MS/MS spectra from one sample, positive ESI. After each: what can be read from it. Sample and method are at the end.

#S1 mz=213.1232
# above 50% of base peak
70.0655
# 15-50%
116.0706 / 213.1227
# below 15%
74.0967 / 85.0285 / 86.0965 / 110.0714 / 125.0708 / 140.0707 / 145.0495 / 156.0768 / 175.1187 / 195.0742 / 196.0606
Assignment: C10H17N2O3+; most likely C10H16N2O3 as [M+H]+. No structure assigned. Likely class: Carboxylic acids and derivatives. It comes off at 0.3 min.
Assigned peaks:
  70.0655 = C4H8N+
  74.0967 = C4H12N+
  85.0285 = C4H5O2+
  86.0965 = C5H12N+
  116.0706 = C5H10NO2+
  140.0707 = C7H10NO2+
  213.1227 = precursor
Structure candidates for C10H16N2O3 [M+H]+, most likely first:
  Pro-Pro, O=C(O)C1CCCN1C(=O)C1CCCN1 0.41
  not listed 0.59

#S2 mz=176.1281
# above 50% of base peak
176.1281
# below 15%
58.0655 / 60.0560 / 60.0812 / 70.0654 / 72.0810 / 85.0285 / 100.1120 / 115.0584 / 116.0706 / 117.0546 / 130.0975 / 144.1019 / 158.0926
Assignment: Ion formula C8H18NO3+; adduct and structure open. It comes off at 0.3 min.
Assigned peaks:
  58.0655 = C3H8N+
  60.0812 = C3H10N+
  70.0654 = C4H8N+
  72.0810 = C4H10N+
  85.0285 = C4H5O2+
  100.1120 = C6H14N+
  116.0706 = C5H10NO2+
  117.0546 = C5H9O3+
  144.1019 = C7H14NO2+
  176.1281 = precursor

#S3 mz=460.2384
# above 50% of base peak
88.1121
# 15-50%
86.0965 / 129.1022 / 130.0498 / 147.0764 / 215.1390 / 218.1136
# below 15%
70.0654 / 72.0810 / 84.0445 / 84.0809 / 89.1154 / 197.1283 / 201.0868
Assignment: Ion formula C19H34N5O8+; adduct and structure open. It comes off at 0.5 min.
Assigned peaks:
  70.0654 = C4H8N+
  72.0810 = C4H10N+
  84.0445 = C4H6NO+
  84.0809 = C5H10N+
  86.0965 = C5H12N+
  88.1121 = C5H14N+
  129.1022 = C6H13N2O+
  130.0498 = C5H8NO3+
  147.0764 = C5H11N2O3+
  197.1283 = C10H17N2O2+
  201.0868 = C8H13N2O4+
  215.1390 = C10H19N2O3+
  218.1136 = C8H16N3O4+

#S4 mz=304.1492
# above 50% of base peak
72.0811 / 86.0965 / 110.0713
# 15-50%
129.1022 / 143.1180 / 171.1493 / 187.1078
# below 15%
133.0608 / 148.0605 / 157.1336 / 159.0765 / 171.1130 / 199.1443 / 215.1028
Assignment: C12H22N3O6+; most likely C12H21N3O6 as [M+H]+. No structure assigned. It comes off at 0.4 min.
Assigned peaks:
  72.0811 = C4H10N+
  86.0965 = C5H12N+
  110.0713 = C5H8N3+
  129.1022 = C6H13N2O+
  133.0608 = C4H9N2O3+
  143.1180 = C7H15N2O+
  148.0605 = C5H10NO4+
  157.1336 = C8H17N2O+
  159.0765 = C6H11N2O3+
  171.1130 = C8H15N2O2+
  171.1493 = C9H19N2O+
  187.1078 = C8H15N2O3+
  199.1443 = C10H19N2O2+
  215.1028 = C9H15N2O4+

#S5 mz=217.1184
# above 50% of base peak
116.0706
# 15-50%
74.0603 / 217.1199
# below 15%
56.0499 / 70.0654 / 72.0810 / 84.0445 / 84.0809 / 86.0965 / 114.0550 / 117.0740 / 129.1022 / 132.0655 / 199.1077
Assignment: Neutral formula C9H16N2O4 ([M+H]+); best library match H-thr-pro-oh, SMILES CC(O)C(N)C(=O)N1CCCC1C(=O)O. It comes off at 0.4 min.
Assigned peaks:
  56.0499 = C3H6N+
  70.0654 = C4H8N+ pyrrolinium (proline/pyrrolidine immonium)
  72.0810 = C4H10N+
  74.0603 = C3H8NO+
  84.0445 = C4H6NO+
  84.0809 = C5H10N+
  86.0965 = C5H12N+
  114.0550 = C5H8NO2+ from *N1CCCC1C(=O)O
  116.0706 = C5H10NO2+ from *N1CCCC1C(=O)O
  129.1022 = C6H13N2O+
  199.1077 = C9H15N2O3+
  217.1199 = precursor

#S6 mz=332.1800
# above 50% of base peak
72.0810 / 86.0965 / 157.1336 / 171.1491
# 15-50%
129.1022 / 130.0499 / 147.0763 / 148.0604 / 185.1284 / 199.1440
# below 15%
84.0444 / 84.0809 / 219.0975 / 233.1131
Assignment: C14H26N3O6+; most likely C14H25N3O6 as [M+H]+. No structure assigned. It comes off at 0.4 min.
Assigned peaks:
  72.0810 = C4H10N+
  84.0444 = C4H6NO+
  84.0809 = C5H10N+
  86.0965 = C5H12N+
  129.1022 = C6H13N2O+
  130.0499 = C5H8NO3+
  147.0763 = C5H11N2O3+
  148.0604 = C5H10NO4+
  157.1336 = C8H17N2O+
  171.1491 = C9H19N2O+
  185.1284 = C9H17N2O2+
  199.1440 = C10H19N2O2+
  219.0975 = C8H15N2O5+
  233.1131 = C9H17N2O5+
Structure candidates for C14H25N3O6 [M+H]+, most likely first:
  Val-Val-Asp, CC(C)C(N)C(=O)NC(C(=O)NC(CC(=O)O)C(=O)O)C(C)C 0.16
  not listed 0.84

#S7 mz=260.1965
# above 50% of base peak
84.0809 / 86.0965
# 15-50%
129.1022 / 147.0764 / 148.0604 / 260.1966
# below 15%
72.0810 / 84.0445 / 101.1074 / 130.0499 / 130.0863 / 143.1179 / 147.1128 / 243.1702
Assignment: C12H26N3O3+; most likely C12H25N3O3 as [M+H]+. No structure assigned. It comes off at 0.4 min.
Assigned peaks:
  72.0810 = C4H10N+
  84.0445 = C4H6NO+
  84.0809 = C5H10N+
  86.0965 = C5H12N+
  101.1074 = C5H13N2+
  129.1022 = C6H13N2O+
  130.0499 = C5H8NO3+
  130.0863 = C6H12NO2+
  143.1179 = C7H15N2O+
  147.0764 = C5H11N2O3+
  147.1128 = C6H15N2O2+
  243.1702 = C12H23N2O3+
  260.1966 = precursor
Structure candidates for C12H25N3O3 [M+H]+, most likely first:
  isoleucyl-lysine, CCC(C)C(N)C(=O)NC(CCCCN)C(=O)O 0.17
  leucyllysine, CC(C)CC(N)C(=O)NC(CCCCN)C(=O)O 0.10
  H-Lys-Leu-OH, CC(C)CC(NC(=O)C(N)CCCCN)C(=O)O 0.04
  Lysyl-Isoleucine, CCC(C)C(NC(=O)C(N)CCCCN)C(=O)O 0.04
  not listed 0.65

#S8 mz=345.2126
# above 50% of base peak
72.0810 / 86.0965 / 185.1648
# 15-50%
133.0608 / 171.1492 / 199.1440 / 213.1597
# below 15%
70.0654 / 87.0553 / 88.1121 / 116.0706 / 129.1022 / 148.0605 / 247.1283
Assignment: C15H29N4O5+; most likely C15H28N4O5 as [M+H]+. No structure assigned. Likely class: Polypeptides. It comes off at 0.4 min.
Assigned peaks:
  70.0654 = C4H8N+
  72.0810 = C4H10N+
  86.0965 = C5H12N+
  116.0706 = C5H10NO2+
  129.1022 = C6H13N2O+
  133.0608 = C4H9N2O3+
  148.0605 = C5H10NO4+
  171.1492 = C9H19N2O+
  185.1648 = C10H21N2O+
  199.1440 = C10H19N2O2+
  213.1597 = C11H21N2O2+
  247.1283 = C10H19N2O5+

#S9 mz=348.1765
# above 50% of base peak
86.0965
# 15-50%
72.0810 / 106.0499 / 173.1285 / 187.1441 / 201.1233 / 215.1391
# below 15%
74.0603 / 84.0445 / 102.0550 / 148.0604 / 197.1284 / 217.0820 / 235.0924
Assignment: C14H26N3O7+; most likely C14H25N3O7 as [M+H]+. No structure assigned. Likely class: Polypeptides. It comes off at 0.4 min.
Assigned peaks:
  72.0810 = C4H10N+
  74.0603 = C3H8NO+
  84.0445 = C4H6NO+
  86.0965 = C5H12N+
  102.0550 = C4H8NO2+
  106.0499 = C3H8NO3+
  148.0604 = C5H10NO4+
  173.1285 = C8H17N2O2+
  187.1441 = C9H19N2O2+
  197.1284 = C10H17N2O2+
  201.1233 = C9H17N2O3+
  215.1391 = C10H19N2O3+
  217.0820 = C8H13N2O5+
  235.0924 = C8H15N2O6+
Structure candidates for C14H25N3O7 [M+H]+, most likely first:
  Ile-Thr-Asp, CCC(C)C(N)C(=O)NC(C(=O)NC(CC(=O)O)C(=O)O)C(C)O 0.10
  Leu-Thr-Asp, CC(C)CC(N)C(=O)NC(C(=O)NC(CC(=O)O)C(=O)O)C(C)O 0.07
  not listed 0.83

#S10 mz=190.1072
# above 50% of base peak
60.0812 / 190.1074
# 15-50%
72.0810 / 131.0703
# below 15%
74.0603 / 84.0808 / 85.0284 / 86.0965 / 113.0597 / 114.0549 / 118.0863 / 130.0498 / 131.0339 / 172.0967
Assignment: Ion formula C8H16NO4+; adduct and structure open. It comes off at 0.3 min.
Assigned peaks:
  60.0812 = C3H10N+
  72.0810 = C4H10N+
  74.0603 = C3H8NO+
  84.0808 = C5H10N+
  85.0284 = C4H5O2+
  86.0965 = C5H12N+
  113.0597 = C6H9O2+
  114.0549 = C5H8NO2+
  118.0863 = C5H12NO2+
  130.0498 = C5H8NO3+
  131.0339 = C5H7O4+
  131.0703 = C6H11O3+
  172.0967 = C8H14NO3+
  190.1074 = precursor

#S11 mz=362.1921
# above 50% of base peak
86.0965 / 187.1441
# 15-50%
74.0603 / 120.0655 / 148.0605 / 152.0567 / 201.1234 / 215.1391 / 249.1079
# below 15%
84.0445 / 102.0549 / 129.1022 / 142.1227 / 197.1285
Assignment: C15H28N3O7+; most likely C15H27N3O7 as [M+H]+. No structure assigned. Likely class: Polypeptides. It comes off at 0.5 min.
Assigned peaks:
  74.0603 = C3H8NO+
  84.0445 = C4H6NO+
  86.0965 = C5H12N+
  102.0549 = C4H8NO2+
  120.0655 = C4H10NO3+
  129.1022 = C6H13N2O+
  142.1227 = C8H16NO+
  148.0605 = C5H10NO4+
  187.1441 = C9H19N2O2+
  197.1285 = C10H17N2O2+
  201.1234 = C9H17N2O3+
  215.1391 = C10H19N2O3+
  249.1079 = C9H17N2O6+
Structure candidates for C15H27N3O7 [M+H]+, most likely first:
  Leu-Thr-Glu, CC(C)CC(N)C(=O)NC(C(=O)NC(CCC(=O)O)C(=O)O)C(C)O 0.12
  Ile-Thr-Glu, CCC(C)C(N)C(=O)NC(C(=O)NC(CCC(=O)O)C(=O)O)C(C)O 0.09
  not listed 0.79

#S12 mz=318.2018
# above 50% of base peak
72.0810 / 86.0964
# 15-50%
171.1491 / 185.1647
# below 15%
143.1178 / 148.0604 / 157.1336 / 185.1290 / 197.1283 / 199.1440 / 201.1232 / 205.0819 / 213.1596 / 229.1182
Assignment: C14H28N3O5+; most likely C14H27N3O5 as [M+H]+. No structure assigned. Likely class: Polypeptides. It comes off at 0.5 min.
Assigned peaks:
  72.0810 = C4H10N+
  86.0964 = C5H12N+
  143.1178 = C7H15N2O+
  148.0604 = C5H10NO4+
  157.1336 = C8H17N2O+
  171.1491 = C9H19N2O+
  185.1290 = C9H17N2O2+
  185.1647 = C10H21N2O+
  197.1283 = C10H17N2O2+
  199.1440 = C10H19N2O2+
  201.1232 = C9H17N2O3+
  205.0819 = C7H13N2O5+
  213.1596 = C11H21N2O2+
  229.1182 = C10H17N2O4+

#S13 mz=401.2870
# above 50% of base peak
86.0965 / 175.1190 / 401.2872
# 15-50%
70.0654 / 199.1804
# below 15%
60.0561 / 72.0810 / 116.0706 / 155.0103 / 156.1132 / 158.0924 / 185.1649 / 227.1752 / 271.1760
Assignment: [M+H]+ of C18H36N6O4: isoleucylleucylarginine, CCC(C)C(N)C(=O)NC(CC(C)C)C(=O)NC(CCCN=C(N)N)C(=O)O, or an isomer much like it. Likely class: Polypeptides. It comes off at 0.5 min.
Assigned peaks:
  70.0654 = C4H8N+
  72.0810 = C4H10N+
  86.0965 = C5H12N+
  116.0706 = C5H10NO2+
  156.1132 = C7H14N3O+
  158.0924 = C6H12N3O2+
  175.1190 = C6H15N4O2+
  185.1649 = C10H21N2O+
  199.1804 = C11H23N2O+
  227.1752 = C12H23N2O2+
  271.1760 = C12H23N4O3+
  401.2872 = precursor
Structure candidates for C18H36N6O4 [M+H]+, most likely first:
  leucylleucylarginine, CC(C)CC(N)C(=O)NC(CC(C)C)C(=O)NC(CCCN=C(N)N)C(=O)O 0.30
  isoleucylleucylarginine, CCC(C)C(N)C(=O)NC(CC(C)C)C(=O)NC(CCCN=C(N)N)C(=O)O 0.04
  leucylisoleucylarginine, CCC(C)C(NC(=O)C(N)CC(C)C)C(=O)NC(CCCN=C(N)N)C(=O)O 0.03
  not listed 0.63

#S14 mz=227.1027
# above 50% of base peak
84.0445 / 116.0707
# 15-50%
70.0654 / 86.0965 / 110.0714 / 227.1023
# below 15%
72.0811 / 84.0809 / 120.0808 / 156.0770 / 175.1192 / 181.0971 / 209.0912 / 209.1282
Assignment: C10H14N2O4, [M+H]+: PyroGlu-Pro or an isomer (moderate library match). O=C1CCC(C(=O)N2CCCC2C(=O)O)N1 Ambiguous: carbidopa (CC(Cc1ccc(O)c(O)c1)(NN)C(=O)O) fits too. Class: Organic acids and derivatives > Carboxylic acids and derivatives. It comes off at 0.4 min.
Assigned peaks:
  70.0654 = C4H8N+
  84.0445 = C4H6NO+
  84.0809 = C5H10N+
  116.0707 = C5H10NO2+
  181.0971 = C9H13N2O2+
  209.0912 = C10H13N2O3+
  227.1023 = precursor

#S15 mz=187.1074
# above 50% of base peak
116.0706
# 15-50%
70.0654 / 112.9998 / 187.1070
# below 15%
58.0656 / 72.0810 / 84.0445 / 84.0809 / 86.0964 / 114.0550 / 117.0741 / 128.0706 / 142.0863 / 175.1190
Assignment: C8H15N2O3+; most likely C8H14N2O3 as [M+H]+. No structure assigned. Likely class: Carboxylic acids and derivatives. It comes off at 0.3 min.
Assigned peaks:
  70.0654 = C4H8N+
  72.0810 = C4H10N+
  84.0809 = C5H10N+
  114.0550 = C5H8NO2+
  116.0706 = C5H10NO2+
  128.0706 = C6H10NO2+
  142.0863 = C7H12NO2+
  187.1070 = precursor
Structure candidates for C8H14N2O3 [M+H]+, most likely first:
  Alanyl-proline, CC(N)C(=O)N1CCCC1C(=O)O 0.47
  1-[2-(methylamino)acetyl]pyrrolidine-2-carboxylic acid, CNCC(=O)N1CCCC1C(=O)O 0.04
  not listed 0.49

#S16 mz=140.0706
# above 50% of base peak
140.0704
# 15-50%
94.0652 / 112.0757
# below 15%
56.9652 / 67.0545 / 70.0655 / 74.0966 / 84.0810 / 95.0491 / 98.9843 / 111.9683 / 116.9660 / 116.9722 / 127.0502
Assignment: Ion formula C7H10NO2+; adduct and structure open. It comes off at 0.4 min.
Assigned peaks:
  67.0545 = C5H7+
  70.0655 = C4H8N+
  84.0810 = C5H10N+
  94.0652 = C6H8N+
  95.0491 = C6H7O+
  112.0757 = C6H10NO+
  140.0704 = precursor

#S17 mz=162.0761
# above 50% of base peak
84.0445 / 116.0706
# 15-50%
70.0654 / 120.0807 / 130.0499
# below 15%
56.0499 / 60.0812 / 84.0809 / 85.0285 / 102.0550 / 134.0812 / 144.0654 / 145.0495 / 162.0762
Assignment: C6H12NO4+; most likely C6H11NO4 as [M+H]+. No structure assigned. It comes off at 0.4 min.
Assigned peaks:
  56.0499 = C3H6N+
  60.0812 = C3H10N+
  70.0654 = C4H8N+
  84.0445 = C4H6NO+
  84.0809 = C5H10N+
  85.0285 = C4H5O2+
  102.0550 = C4H8NO2+
  116.0706 = C5H10NO2+
  130.0499 = C5H8NO3+
  134.0812 = C5H12NO3+
  144.0654 = C6H10NO3+
  145.0495 = C6H9O4+
  162.0762 = precursor
Structure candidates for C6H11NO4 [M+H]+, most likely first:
  Glutamic acid gamma methyl ester, COC(=O)CCC(N)C(=O)O 0.11
  Aminoadipate, NC(CCCC(=O)O)C(=O)O 0.06
  not listed 0.83

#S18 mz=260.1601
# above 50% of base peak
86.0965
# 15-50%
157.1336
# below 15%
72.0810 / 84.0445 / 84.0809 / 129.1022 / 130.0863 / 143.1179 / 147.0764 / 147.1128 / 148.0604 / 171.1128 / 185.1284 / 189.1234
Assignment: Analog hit: Leu-Glu | CC(C)CC(N)C(=O)NC(CCC(=O)O)C(=O)O | [M+H]+ | delta -0.9840 | +HN -O. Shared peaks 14, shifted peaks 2. So [M+H]+ of C11H21N3O4. The link is tentative. It comes off at 0.5 min.
Assigned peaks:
  72.0810 = C4H10N+
  84.0445 = C4H6NO+
  84.0809 = C5H10N+
  86.0965 = C5H12N+
  129.1022 = C6H13N2O+
  130.0863 = C6H12NO2+
  143.1179 = C7H15N2O+
  147.0764 = C5H11N2O3+
  147.1128 = C6H15N2O2+
  148.0604 = C5H10NO4+
  171.1128 = C8H15N2O2+

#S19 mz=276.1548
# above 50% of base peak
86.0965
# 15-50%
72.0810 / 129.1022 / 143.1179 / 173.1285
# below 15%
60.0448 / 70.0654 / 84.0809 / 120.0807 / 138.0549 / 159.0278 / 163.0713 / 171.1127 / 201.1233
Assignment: C11H22N3O5+; most likely C11H21N3O5 as [M+H]+. No structure assigned. It comes off at 0.4 min.
Assigned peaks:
  60.0448 = C2H6NO+
  70.0654 = C4H8N+
  72.0810 = C4H10N+
  84.0809 = C5H10N+
  86.0965 = C5H12N+
  120.0807 = C8H10N+
  129.1022 = C6H13N2O+
  138.0549 = C7H8NO2+
  143.1179 = C7H15N2O+
  163.0713 = C5H11N2O4+
  171.1127 = C8H15N2O2+
  173.1285 = C8H17N2O2+
  201.1233 = C9H17N2O3+

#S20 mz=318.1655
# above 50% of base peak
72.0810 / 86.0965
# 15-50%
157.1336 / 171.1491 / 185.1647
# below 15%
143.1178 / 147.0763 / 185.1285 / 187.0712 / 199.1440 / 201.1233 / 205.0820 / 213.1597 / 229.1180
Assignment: C13H24N3O6+; most likely C13H23N3O6 as [M+H]+. No structure assigned. It comes off at 0.4 min.
Assigned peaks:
  72.0810 = C4H10N+
  86.0965 = C5H12N+
  143.1178 = C7H15N2O+
  147.0763 = C5H11N2O3+
  157.1336 = C8H17N2O+
  171.1491 = C9H19N2O+
  185.1285 = C9H17N2O2+
  185.1647 = C10H21N2O+
  187.0712 = C7H11N2O4+
  199.1440 = C10H19N2O2+
  201.1233 = C9H17N2O3+
  205.0820 = C7H13N2O5+
  213.1597 = C11H21N2O2+
  229.1180 = C10H17N2O4+
Structure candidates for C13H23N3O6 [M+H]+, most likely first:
  Ala-Val-Glu, CC(N)C(=O)NC(C(=O)NC(CCC(=O)O)C(=O)O)C(C)C 0.09
  Val-Ala-Glu, CC(NC(=O)C(N)C(C)C)C(=O)NC(CCC(=O)O)C(=O)O 0.07
  Gly-Ile-Glu, CCC(C)C(NC(=O)CN)C(=O)NC(CCC(=O)O)C(=O)O 0.03
  not listed 0.81

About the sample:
Source given for the study: environmental samples
Instrument: Q Exactive
Preparation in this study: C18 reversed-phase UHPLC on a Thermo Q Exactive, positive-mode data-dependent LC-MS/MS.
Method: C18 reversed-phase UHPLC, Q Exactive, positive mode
Dataset: EMP 500 Metabolomics
Keywords: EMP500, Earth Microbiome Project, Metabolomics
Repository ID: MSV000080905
